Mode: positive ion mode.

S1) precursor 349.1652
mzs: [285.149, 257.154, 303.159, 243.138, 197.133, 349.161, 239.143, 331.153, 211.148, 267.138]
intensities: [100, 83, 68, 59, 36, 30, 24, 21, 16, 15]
label: ["C18H21O3+", "C17H21O2+", "C18H23O4+", "C16H19O2+", "C15H17+", "C19H25O6+ (precursor)", "C17H19O+", null, "C16H19+", "C18H19O2+"]
Annotation: C19H25O6+; most likely C19H24O6 as [M+H]+. No structure assigned. RT 3.4 min.

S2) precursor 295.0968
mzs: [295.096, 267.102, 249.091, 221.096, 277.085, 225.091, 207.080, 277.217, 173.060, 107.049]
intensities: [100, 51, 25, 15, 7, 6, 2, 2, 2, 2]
label: ["C18H15O4+ (precursor)", "C17H15O3+", "C17H13O2+", "C16H13O+", "C18H13O3+", "C15H13O2+", "C15H11O+", null, "C11H9O2+", null]
Annotation: Ion formula C18H15O4+; adduct and structure open. RT 3.4 min.

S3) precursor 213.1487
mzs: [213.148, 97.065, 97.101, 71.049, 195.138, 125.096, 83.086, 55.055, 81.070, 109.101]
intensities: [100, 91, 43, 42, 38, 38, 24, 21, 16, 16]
label: ["C12H21O3+ (precursor)", "C6H9O+", "C7H13+", "C4H7O+", "C12H19O2+", "C8H13O+", "C6H11+", "C4H7+", "C6H9+", "C8H13+"]
Annotation: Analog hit: 12-Hydroxy lauric acid | O=C(O)CCCCCCCCCCCO | [M+H-H2O]+ | delta +13.9793 | +O -H2. Ion formula C12H21O3+. The formula is firmer than the structure. RT 3.5 min.

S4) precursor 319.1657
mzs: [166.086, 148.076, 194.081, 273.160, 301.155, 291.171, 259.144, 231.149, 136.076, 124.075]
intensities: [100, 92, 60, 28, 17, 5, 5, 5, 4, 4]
label: ["C9H12NO2+", "C9H10NO+", "C10H12NO3+", "C16H21N2O2+", "C17H21N2O3+", "C16H23N2O3+", "C15H19N2O2+", "C14H19N2O+", "C8H10NO+", "C7H10NO+"]
Annotation: C17H23N2O4+; most likely C17H22N2O4 as [M+H]+. No structure assigned. RT 3.6 min.

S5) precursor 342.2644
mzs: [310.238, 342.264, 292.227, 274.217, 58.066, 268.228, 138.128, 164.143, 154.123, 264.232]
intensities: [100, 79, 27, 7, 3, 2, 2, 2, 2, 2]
label: ["C18H32NO3+", "C19H36NO4+ (precursor)", "C18H30NO2+", "C18H28NO+", null, null, null, null, null, null]
Annotation: Ion formula C19H36NO4+; adduct and structure open. RT 3.6 min.

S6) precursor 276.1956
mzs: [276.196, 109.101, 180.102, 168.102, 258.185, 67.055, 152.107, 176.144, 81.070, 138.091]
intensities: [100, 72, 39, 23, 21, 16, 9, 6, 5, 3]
label: ["C17H26NO2+ (precursor)", "C8H13+", "C10H14NO2+", "C9H14NO2+", "C17H24NO+", "C5H7+", "C9H14NO+", "C12H18N+", "C6H9+", "C8H12NO+"]
Annotation: Ion formula C17H26NO2+; adduct and structure open. RT 3.6 min.

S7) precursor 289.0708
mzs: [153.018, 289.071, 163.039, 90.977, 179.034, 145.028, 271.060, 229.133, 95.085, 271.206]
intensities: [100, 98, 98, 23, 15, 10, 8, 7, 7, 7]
label: ["C7H5O4+", "C15H13O6+ (precursor)", "C9H7O3+", null, "C9H7O4+", "C9H5O2+", "C15H11O5+", null, null, null]
Annotation: [M+H]+ of C15H12O6. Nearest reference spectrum Eriodictyol, O=C1CC(c2ccc(O)c(O)c2)Oc2cc(O)cc(O)c21; the fit is partial, so an isomer is as likely. Could also be O=C1c2cc(O)cc(O)c2OCC1c1ccc(O)c(O)c1. Belongs to Flavonoids. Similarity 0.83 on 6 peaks. RT 3.7 min.

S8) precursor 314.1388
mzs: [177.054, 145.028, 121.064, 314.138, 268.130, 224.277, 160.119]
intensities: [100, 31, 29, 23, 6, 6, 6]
label: ["C10H9O3+", "C9H5O2+", "C8H9O+", "C18H20NO4+ (precursor)", null, null, null]
Annotation: Ion formula C18H20NO4+; adduct and structure open. Class: Phenols. RT 3.7 min.

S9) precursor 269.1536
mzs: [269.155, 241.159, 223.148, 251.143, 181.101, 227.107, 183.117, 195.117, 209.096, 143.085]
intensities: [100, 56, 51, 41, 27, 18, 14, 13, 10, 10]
label: ["C18H21O2+ (precursor)", "C17H21O+", "C17H19+", "C18H19O+", "C14H13+", "C15H15O2+", "C14H15+", "C15H15+", "C15H13O+", "C11H11+"]
Annotation: Ion formula C18H21O2+; adduct and structure open. RT 3.7 min.

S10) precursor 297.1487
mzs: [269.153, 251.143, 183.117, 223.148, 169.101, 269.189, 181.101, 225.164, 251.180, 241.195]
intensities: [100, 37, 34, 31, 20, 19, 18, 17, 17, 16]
label: ["C18H21O2+", "C18H19O+", "C14H15+", "C17H19+", "C13H13+", null, "C14H13+", "C17H21+", null, null]
Annotation: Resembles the [M+H-H2O]+ spectrum of 11-Methyl-6-methylidene-16-oxo-15-oxapentacyclo[9.3.2.15,8.01,10.02,8]heptadecane-9-carboxylic acid (C=C1CC23CC1CCC2C12CCCC(C)(C(=O)O1)C2C3C(=O)O, m/z 299.1642); the precursor differs by -H2. That gives C19H21O3+. The link is tentative. RT 3.8 min.

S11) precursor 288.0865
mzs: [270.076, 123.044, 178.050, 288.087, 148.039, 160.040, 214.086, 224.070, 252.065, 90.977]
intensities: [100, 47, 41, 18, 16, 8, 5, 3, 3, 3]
label: ["C15H12NO4+", "C7H7O2+", "C9H8NO3+", "C15H14NO5+ (precursor)", "C8H6NO2+", "C9H6NO2+", "C13H12NO2+", null, null, null]
Annotation: C15H14NO5+; most likely C15H13NO5 as [M+H]+. No structure assigned. RT 4.0 min.

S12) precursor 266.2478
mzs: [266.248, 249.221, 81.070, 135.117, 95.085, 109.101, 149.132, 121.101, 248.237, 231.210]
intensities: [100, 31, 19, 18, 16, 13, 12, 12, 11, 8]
label: ["C17H32NO+ (precursor)", "C17H29O+", "C6H9+", "C10H15+", "C7H11+", "C8H13+", "C11H17+", null, "C17H30N+", "C17H27+"]
Annotation: Ion formula C17H32NO+; adduct and structure open. RT 4.0 min.

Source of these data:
Source given for the study: environmental samples
MS platform: Q Exactive
Study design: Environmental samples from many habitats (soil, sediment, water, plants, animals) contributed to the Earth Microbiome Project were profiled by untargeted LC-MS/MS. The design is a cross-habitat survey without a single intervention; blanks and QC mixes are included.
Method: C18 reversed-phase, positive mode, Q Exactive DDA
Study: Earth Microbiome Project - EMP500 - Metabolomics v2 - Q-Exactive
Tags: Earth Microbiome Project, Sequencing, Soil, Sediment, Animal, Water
